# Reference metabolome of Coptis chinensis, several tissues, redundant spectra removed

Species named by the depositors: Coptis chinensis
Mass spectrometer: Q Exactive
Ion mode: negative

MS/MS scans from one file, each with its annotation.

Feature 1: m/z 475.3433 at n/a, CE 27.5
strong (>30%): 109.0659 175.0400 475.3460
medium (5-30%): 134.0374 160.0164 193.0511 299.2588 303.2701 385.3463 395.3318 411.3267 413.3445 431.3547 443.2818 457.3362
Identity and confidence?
Likely formula C29H48O5 ([M-H]-, ion C29H47O5-).

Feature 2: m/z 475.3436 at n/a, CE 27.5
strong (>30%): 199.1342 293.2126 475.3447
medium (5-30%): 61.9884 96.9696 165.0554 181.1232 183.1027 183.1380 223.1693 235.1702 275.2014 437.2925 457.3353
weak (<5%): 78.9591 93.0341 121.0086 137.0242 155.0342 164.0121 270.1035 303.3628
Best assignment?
Composition C29H47O5-; not identified further.

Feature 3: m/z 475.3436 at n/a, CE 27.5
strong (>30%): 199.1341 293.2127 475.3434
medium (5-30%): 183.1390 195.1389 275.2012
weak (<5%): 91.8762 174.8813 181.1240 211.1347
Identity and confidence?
Best ion formula, uncertain: C29H47O5-.

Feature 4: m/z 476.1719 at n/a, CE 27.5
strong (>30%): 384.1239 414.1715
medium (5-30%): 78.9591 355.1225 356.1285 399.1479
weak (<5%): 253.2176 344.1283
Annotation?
Unknown.

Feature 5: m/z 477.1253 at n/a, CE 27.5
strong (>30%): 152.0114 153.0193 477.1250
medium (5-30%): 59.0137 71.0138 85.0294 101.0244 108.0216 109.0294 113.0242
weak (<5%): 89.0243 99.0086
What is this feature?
Composition C19H25O14-; not identified further. Likely class: Organooxygen compounds.

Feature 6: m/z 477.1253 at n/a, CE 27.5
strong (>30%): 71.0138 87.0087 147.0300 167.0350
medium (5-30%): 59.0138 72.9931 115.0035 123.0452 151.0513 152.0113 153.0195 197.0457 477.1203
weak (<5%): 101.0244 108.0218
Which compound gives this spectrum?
Best ion formula, uncertain: C19H25O14-.

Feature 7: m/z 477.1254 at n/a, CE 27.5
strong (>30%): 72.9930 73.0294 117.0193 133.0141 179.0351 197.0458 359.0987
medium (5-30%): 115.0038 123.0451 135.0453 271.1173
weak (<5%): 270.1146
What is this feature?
Best ion formula, uncertain: C19H25O14-.

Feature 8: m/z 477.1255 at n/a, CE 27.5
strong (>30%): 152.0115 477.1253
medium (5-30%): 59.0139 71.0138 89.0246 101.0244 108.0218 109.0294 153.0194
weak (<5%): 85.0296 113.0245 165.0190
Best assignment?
Composition C19H25O14-; not identified further. Likely class: Organooxygen compounds.

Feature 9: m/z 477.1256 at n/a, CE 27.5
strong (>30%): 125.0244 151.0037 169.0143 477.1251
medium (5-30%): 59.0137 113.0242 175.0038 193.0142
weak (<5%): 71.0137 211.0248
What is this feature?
Composition C19H25O14-; not identified further.

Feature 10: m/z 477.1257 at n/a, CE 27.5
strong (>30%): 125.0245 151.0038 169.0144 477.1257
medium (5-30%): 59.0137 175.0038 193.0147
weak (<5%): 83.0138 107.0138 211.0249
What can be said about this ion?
Composition C19H25O14-; not identified further.

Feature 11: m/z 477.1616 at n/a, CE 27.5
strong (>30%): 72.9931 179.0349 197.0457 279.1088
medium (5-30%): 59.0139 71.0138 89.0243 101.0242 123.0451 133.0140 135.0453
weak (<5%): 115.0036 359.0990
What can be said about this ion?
Composition C20H29O13-; not identified further.

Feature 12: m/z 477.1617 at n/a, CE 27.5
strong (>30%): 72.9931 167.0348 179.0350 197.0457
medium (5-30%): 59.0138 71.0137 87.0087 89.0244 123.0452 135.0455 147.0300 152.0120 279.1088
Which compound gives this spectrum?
Composition C20H29O13-; not identified further.

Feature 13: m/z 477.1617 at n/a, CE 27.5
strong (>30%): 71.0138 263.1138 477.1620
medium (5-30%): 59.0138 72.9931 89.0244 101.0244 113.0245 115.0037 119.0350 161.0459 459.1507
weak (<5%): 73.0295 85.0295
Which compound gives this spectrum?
Likely formula C20H30O13 ([M-H]-, ion C20H29O13-).

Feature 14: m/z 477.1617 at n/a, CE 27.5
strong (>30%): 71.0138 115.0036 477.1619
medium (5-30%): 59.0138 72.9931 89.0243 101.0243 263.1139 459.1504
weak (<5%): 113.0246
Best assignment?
Composition C20H29O13-; not identified further.

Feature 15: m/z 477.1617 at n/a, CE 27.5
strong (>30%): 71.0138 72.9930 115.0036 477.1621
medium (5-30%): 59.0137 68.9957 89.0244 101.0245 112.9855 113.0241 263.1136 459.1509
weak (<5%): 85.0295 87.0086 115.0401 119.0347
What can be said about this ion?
Likely formula C20H30O13 ([M-H]-, ion C20H29O13-).

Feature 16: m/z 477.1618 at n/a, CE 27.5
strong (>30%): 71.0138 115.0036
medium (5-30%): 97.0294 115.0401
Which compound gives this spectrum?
Formula only (level 4): ion C20H29O13-; adduct uncertain.

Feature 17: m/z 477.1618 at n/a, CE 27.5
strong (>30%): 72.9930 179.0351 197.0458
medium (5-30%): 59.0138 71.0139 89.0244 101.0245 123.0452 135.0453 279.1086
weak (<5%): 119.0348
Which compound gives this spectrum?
Composition C20H29O13-; not identified further.

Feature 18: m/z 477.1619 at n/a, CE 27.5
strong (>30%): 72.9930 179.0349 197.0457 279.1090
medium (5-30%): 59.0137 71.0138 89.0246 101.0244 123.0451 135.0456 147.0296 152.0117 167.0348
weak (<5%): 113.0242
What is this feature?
Composition C20H29O13-; not identified further.
